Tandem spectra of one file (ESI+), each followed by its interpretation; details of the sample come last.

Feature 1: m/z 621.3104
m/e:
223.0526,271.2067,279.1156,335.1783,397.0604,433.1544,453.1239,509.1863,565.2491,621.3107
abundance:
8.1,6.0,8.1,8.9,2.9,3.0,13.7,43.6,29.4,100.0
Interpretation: C33H51O7P2+; most likely C33H50O7P2 as [M+H]+. No structure assigned. Likely class: Benzene and substituted derivatives. Retention 4.6 min.
Peaks: 621.3107 = precursor; 565.2491 = C29H43O7P2+ (loss of C4H8); 509.1863 = C25H35O7P2+; 453.1239 = C21H27O7P2+; 433.1544 = C19H31O7P2+; 397.0604 = C17H19O7P2+; 271.2067 = C19H27O+; 223.0526 = C11H12O3P+
Ranked candidates for C33H50O7P2 [M+H]+: 0.30 CC(C)(C)c1ccc(OP2OCC3(CO2)COP(=O)(Oc2ccc(C(C)(C)C)cc2C(C)(C)C)OC3)c(C(C)(C)C)c1; 0.04 CC(C)(C)c1ccc(OP2(=O)OCC3(CO2)COP(=O)(c2ccc(C(C)(C)C)cc2C(C)(C)C)OC3)c(C(C)(C)C)c1 (in silico); 0.66 not listed

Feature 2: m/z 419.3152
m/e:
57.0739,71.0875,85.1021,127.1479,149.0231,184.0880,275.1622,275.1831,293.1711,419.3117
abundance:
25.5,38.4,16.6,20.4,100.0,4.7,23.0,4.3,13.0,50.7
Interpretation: [M+H]+, C26H42O4, CC(CCOC(=O)c1ccccc1C(=O)OCCC(C)CC(C)(C)C)CC(C)(C)C, Bis(3,5,5-trimethylhexyl) phthalate [level 2] Could also be Diisononyl phthalate (CC(C)CCCCCCOC(=O)c1ccccc1C(=O)OCCCCCCC(C)C). Retention 4.7 min.
Peaks: 419.3117 = precursor; 149.0231 = C8H5O3+; 127.1479 = C9H19+; 85.1021 = C6H13+

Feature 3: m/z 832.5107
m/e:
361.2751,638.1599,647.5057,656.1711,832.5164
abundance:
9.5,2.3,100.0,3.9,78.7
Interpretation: PS 40:8, C46H74NO10P, [M+H]+; phosphatidylserine by its class-specific fragments. Retention 4.9 min.
Peaks: 832.5164 = precursor; 361.2751 = C23H37O3+

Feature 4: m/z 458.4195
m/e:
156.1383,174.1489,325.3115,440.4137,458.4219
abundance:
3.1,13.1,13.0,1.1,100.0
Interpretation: C27H56NO4+; most likely C27H55NO4 as [M+H]+. No structure assigned. Likely class: Fatty Acyls. Retention 5.2 min.
Peaks: 458.4219 = precursor; 440.4137 = C27H54NO3+ (loss of H2O); 325.3115 = C21H41O2+; 174.1489 = C9H20NO2+; 156.1383 = C9H18NO+
Ranked candidates for C27H55NO4 [M+H]+: 0.10 CCCCCCCCCCCCCCCCCC(=O)OC(C)CN(CC(C)O)CC(C)O (in silico); 0.90 not listed

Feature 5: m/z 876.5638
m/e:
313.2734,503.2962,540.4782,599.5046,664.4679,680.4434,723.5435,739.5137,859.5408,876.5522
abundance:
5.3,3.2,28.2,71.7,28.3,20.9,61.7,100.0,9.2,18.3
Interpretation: Formula only (level 4): ion C45H83NO13P+; adduct uncertain. Retention 5.3 min.
Peaks: 876.5522 = precursor; 739.5137 = C38H76O11P+; 723.5435 = C42H75O9+; 680.4434 = C38H65O8P+•; 599.5046 = C39H67O4+; 540.4782 = C36H62NO2+; 313.2734 = C19H37O3+

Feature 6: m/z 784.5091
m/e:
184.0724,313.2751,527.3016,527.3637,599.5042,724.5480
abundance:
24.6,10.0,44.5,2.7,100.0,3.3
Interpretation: Fragments are those of a phosphatidylserine. Mass fits PS 36:4, C42H74NO10P, as [M+H]+. Retention 5.3 min.
Peaks: 599.5042 = C39H67O4+; 313.2751 = C19H37O3+

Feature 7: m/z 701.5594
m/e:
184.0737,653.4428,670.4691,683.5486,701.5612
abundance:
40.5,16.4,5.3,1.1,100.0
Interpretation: Level 3: SM 34:2;O2 | C39H77N2O6P | [M+H]+. Retention 5.4 min.
Peaks: 701.5612 = precursor; 184.0737 = C5H15NO4P+

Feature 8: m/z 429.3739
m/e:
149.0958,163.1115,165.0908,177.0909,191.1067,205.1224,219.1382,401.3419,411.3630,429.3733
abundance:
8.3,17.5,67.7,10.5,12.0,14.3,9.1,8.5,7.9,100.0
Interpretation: The ion is C29H49O2+. Likely class: Prenol lipids. Retention 5.4 min.
Peaks: 429.3733 = precursor; 411.3630 = C29H47O+ (loss of H2O); 401.3419 = C27H45O2+ (loss of C2H4); 219.1382 = C14H19O2+; 205.1224 = C13H17O2+; 191.1067 = C12H15O2+; 177.0909 = C11H13O2+; 165.0908 = C10H13O2+; 163.1115 = C11H15O+; 149.0958 = C10H13O+

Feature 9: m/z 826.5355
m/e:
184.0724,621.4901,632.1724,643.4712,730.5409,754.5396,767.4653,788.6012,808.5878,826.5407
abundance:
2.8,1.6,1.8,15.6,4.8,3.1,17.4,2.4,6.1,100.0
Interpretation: C46H78NNaO8P+; most likely C46H78NO8P as [M+Na]+. No structure assigned. Likely class: Glycerophospholipids. Retention 5.6 min.
Peaks: 826.5407 = precursor; 767.4653 = C43H69NaO8P+ (loss of C3H9N); 184.0724 = C9H12O4+•

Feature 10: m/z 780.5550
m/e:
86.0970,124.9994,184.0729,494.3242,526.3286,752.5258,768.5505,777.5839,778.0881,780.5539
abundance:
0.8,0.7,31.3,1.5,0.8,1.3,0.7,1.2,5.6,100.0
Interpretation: Lipid: PC 36:5 (C44H78NO8P, [M+H]+). Retention 5.6 min.
Peaks: 780.5539 = precursor; 752.5258 = C42H75NO8P+ (loss of C2H4); 494.3242 = C24H49NO7P+; 184.0729 = C5H15NO4P+

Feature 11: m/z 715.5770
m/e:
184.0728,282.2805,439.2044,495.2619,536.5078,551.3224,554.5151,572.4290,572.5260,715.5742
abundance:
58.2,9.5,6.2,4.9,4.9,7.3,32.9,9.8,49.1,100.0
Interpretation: Lipid: SM 35:2;O2 (C40H79N2O6P, [M+H]+). Retention 5.7 min.
Peaks: 715.5742 = precursor; 282.2805 = C18H36NO+; 184.0728 = C5H15NO4P+

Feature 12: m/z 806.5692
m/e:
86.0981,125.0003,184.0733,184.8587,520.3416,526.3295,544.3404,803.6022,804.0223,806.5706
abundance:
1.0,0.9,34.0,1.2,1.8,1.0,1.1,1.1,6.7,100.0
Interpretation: PC 38:6, C46H80NO8P, [M+H]+; phosphatidylcholine by its class-specific fragments. Retention 5.8 min.
Peaks: 806.5706 = precursor; 520.3416 = C26H51NO7P+; 184.0733 = C5H15NO4P+

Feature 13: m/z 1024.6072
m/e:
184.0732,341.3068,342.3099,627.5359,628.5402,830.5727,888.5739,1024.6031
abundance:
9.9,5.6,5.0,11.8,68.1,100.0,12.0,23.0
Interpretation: Not annotated. Retention 5.8 min.

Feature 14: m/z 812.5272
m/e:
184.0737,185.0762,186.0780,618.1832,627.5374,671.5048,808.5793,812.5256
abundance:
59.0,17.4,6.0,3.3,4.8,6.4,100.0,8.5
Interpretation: Level 4: C47H75NO8P+. Retention 5.8 min.
Peaks: 812.5256 = precursor; 671.5048 = C45H67O4+; 627.5374 = C41H71O4+; 184.0737 = C5H15NO4P+

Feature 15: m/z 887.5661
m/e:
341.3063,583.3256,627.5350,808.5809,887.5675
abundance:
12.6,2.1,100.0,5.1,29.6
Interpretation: C47H84O13P+; most likely C47H83O13P as [M+H]+. No structure assigned. Likely class: Glycerophospholipids. Retention 5.8 min.
Peaks: 887.5675 = precursor; 627.5350 = C41H71O4+; 341.3063 = C21H41O3+

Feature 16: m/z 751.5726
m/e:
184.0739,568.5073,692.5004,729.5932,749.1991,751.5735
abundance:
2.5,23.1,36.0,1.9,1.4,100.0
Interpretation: [M+Na]+ of SM 36:2;O2, C41H81N2O6P. Retention 6.0 min.
Peaks: 751.5735 = precursor; 692.5004 = C38H72NNaO6P+ (loss of C3H9N)

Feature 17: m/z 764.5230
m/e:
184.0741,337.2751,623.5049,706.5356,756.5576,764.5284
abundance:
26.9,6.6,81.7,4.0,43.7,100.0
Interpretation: The ion is C43H75NO8P+. Likely class: Glycerophospholipids. Retention 6.0 min.
Peaks: 764.5284 = precursor; 623.5049 = C41H67O4+; 337.2751 = C21H37O3+; 184.0741 = C5H15NO4P+

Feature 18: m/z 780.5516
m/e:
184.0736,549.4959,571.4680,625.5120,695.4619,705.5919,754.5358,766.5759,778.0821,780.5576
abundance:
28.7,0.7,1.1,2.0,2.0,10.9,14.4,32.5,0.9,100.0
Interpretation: phosphatidylcholine; PC 36:5; C44H78NO8P; [M+H]+. Only the total of carbons and double bonds is known. Retention 6.0 min.
Peaks: 780.5576 = precursor; 754.5358 = C42H77NO8P+ (loss of C2H2); 695.4619 = C39H68O8P+ (loss of C5H11N); 184.0736 = C5H15NO4P+

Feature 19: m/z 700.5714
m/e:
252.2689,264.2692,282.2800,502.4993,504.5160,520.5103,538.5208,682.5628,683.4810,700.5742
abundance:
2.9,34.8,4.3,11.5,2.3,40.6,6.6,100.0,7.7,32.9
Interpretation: Fragments are those of a hexosylceramide. Mass fits HexCer 18:1;O2/16:0, C40H77NO8, as [M+H]+. Retention 6.1 min.
Peaks: 700.5742 = precursor; 682.5628 = C40H76NO7+ (loss of H2O); 538.5208 = C34H68NO3+; 520.5103 = C34H66NO2+; 502.4993 = C34H64NO+; 282.2800 = C18H36NO+; 264.2692 = C18H34N+

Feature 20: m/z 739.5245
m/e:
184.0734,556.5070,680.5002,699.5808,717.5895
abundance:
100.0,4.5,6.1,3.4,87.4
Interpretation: No confident match or formula. Retention 6.1 min.

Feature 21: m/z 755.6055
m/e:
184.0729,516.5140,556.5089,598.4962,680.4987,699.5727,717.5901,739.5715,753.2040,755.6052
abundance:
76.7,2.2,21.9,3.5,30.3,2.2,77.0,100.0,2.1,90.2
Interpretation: Lipid: SM 38:3;O2 (C43H83N2O6P, [M+H]+). Retention 6.1 min.
Peaks: 755.6052 = precursor; 739.5715 = C42H80N2O6P+ (loss of CH4); 717.5901 = C40H82N2O6P+ (loss of C3H2); 556.5089 = C37H66NO2+; 184.0729 = C5H15NO4P+

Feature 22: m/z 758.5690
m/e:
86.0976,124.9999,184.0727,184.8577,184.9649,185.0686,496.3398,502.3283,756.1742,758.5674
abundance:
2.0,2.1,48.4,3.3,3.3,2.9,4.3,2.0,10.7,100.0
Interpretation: phosphatidylcholine; PC 34:2; C42H80NO8P; [M+H]+. Retention 6.2 min.
Peaks: 758.5674 = precursor; 502.3283 = C26H49NO6P+; 496.3398 = C24H51NO7P+; 184.0727 = C5H15NO4P+; 124.9999 = C2H6O4P+; 86.0976 = C5H12N+

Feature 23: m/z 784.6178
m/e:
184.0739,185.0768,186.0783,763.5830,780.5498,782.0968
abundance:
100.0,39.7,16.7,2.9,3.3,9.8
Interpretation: The ion is best explained as C45H87NO7P+. Retention 6.2 min.
Peaks: 184.0739 = C5H15NO4P+

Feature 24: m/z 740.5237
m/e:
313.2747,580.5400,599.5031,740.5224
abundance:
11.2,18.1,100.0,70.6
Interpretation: Level 3: PE 36:4 | C41H74NO8P | [M+H]+. Retention 6.3 min.
Peaks: 740.5224 = precursor; 599.5031 = C39H67O4+; 313.2747 = C19H37O3+

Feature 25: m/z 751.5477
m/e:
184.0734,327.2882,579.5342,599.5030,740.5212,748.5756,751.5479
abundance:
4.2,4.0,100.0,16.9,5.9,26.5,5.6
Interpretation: C40H80O10P+; most likely C40H79O10P as [M+H]+. No structure assigned. Likely class: Glycerophospholipids. Retention 6.3 min.
Peaks: 751.5479 = precursor; 599.5030 = C39H67O4+; 579.5342 = C37H71O4+

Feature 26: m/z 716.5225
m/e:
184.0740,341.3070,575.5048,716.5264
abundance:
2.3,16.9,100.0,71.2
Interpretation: The ion is C39H75NO8P+. Likely class: Glycerophospholipids. Retention 6.4 min.
Peaks: 716.5264 = precursor; 575.5048 = C37H67O4+; 341.3070 = C21H41O3+

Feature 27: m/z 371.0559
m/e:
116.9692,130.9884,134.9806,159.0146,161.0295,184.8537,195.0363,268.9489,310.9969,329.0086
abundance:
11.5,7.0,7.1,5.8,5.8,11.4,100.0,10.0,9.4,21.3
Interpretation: Unknown. Retention 6.4 min.

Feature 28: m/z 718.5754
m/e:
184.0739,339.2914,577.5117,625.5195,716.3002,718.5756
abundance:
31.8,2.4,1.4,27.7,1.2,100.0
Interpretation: Level 3: PC O-32:1 | C40H80NO7P | [M+H]+. Retention 6.5 min.
Peaks: 718.5756 = precursor; 625.5195 = C34H74O7P+ (loss of C6H7N); 339.2914 = C21H39O3+; 184.0739 = C5H15NO4P+

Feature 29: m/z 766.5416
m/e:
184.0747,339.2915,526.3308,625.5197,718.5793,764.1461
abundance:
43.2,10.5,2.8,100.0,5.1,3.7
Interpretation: The ion is C43H77NO8P+. Likely class: Glycerophospholipids. Retention 6.5 min.
Peaks: 625.5197 = C41H69O4+; 339.2915 = C21H39O3+; 184.0747 = C5H15NO4P+

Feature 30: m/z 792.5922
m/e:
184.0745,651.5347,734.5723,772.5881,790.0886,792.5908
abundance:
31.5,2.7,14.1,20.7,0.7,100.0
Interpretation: Level 3: PC O-38:6 | C46H82NO7P | [M+H]+. Retention 6.5 min.
Peaks: 792.5908 = precursor; 184.0745 = C5H15NO4P+

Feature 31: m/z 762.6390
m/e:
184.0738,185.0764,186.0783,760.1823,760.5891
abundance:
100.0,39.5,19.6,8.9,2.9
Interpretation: Lipid: PC O-35:0 (C43H88NO7P, [M+H]+). Retention 6.7 min.
Peaks: 184.0738 = C5H15NO4P+

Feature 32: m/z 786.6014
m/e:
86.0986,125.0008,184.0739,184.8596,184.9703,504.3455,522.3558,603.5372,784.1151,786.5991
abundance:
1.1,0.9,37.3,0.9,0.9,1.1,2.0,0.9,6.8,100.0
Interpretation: phosphatidylcholine; PC 36:2; C44H84NO8P; [M+H]+. Retention 6.7 min.
Peaks: 786.5991 = precursor; 522.3558 = C26H53NO7P+; 184.0739 = C5H15NO4P+

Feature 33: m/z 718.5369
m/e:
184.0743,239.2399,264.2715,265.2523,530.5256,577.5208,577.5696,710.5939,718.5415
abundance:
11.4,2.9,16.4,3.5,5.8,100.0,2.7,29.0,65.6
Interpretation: The ion is C39H77NO8P+. Likely class: Glycerophospholipids. Retention 6.8 min.
Peaks: 718.5415 = precursor; 577.5208 = C37H69O4+; 184.0743 = C5H15NO4P+

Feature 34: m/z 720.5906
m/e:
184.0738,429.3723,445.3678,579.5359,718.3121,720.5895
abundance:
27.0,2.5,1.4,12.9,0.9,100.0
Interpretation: Lipid: PC O-32:0 (C40H82NO7P, [M+H]+). Only the total of carbons and double bonds is known. Retention 6.9 min.
Peaks: 720.5895 = precursor; 579.5359 = C37H71O4+; 184.0738 = C5H15NO4P+

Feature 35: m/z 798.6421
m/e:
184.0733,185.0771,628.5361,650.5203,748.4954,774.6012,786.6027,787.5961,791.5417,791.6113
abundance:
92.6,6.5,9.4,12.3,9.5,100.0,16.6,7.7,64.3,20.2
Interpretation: Level 3: PC O-38:3 | C46H88NO7P | [M+H]+. Retention 6.9 min.
Peaks: 184.0733 = C5H15NO4P+

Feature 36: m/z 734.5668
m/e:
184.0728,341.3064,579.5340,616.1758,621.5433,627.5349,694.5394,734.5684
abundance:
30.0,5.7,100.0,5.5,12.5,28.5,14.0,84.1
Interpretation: C40H81NO8P+; most likely C40H80NO8P as [M+H]+. No structure assigned. Likely class: Glycerophospholipids. Retention 7.0 min.
Peaks: 734.5684 = precursor; 694.5394 = C37H77NO8P+ (loss of C3H4); 621.5433 = C39H73O5+; 579.5340 = C37H71O4+; 341.3064 = C21H41O3+; 184.0728 = C5H15NO4P+
Ranked candidates for C40H80NO8P [M+H]+: 0.48 CCCCCCCCCCCCCCCCC(=O)OCC(COP(=O)(O)OCCNC)OC(=O)CCCCCCCCCCCCCCCC; 0.03 PE-NMe(16:0/18:0), CCCCCCCCCCCCCCCCCC(=O)OC(COC(=O)CCCCCCCCCCCCCCC)COP(=O)(O)OCCNC; 0.49 not listed

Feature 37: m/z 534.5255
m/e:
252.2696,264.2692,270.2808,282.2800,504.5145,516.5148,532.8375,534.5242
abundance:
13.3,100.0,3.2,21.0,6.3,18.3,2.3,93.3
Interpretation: The ion is C35H68NO2+. Likely class: Sphingolipids. Retention 7.1 min.
Peaks: 534.5242 = precursor; 516.5148 = C35H66NO+ (loss of H2O); 504.5145 = C34H66NO+ (loss of CH2O); 282.2800 = C18H36NO+; 264.2692 = C18H34N+; 252.2696 = C17H34N+

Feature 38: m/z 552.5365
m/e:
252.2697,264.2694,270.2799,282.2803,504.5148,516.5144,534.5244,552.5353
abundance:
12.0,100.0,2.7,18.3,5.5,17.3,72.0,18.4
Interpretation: Head-group and chain ions give ceramide: Cer 18:1;O2/17:0, C35H69NO3, [M+H]+. Double-bond positions are not determined. Retention 7.1 min.
Peaks: 552.5353 = precursor; 534.5244 = C35H68NO2+ (loss of H2O); 516.5144 = C35H66NO+ (loss of 2 H2O); 504.5148 = C34H66NO+ (loss of CH4O2); 282.2803 = C18H36NO+; 264.2694 = C18H34N+; 252.2697 = C17H34N+

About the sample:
Organism: Mus musculus
Time: 10.1 months of age
Material: plasma
Treatment: Mediterranean diet (maternal)
Method: QTOF positive mode
Study: Metabolomics Workbench ST000779 - GNPS - Lipidomics pilot project for mice exposure to bisphenol A and high fat diets
Tags: Metabolomics Workbench, ST000779, MS analysis
Accession: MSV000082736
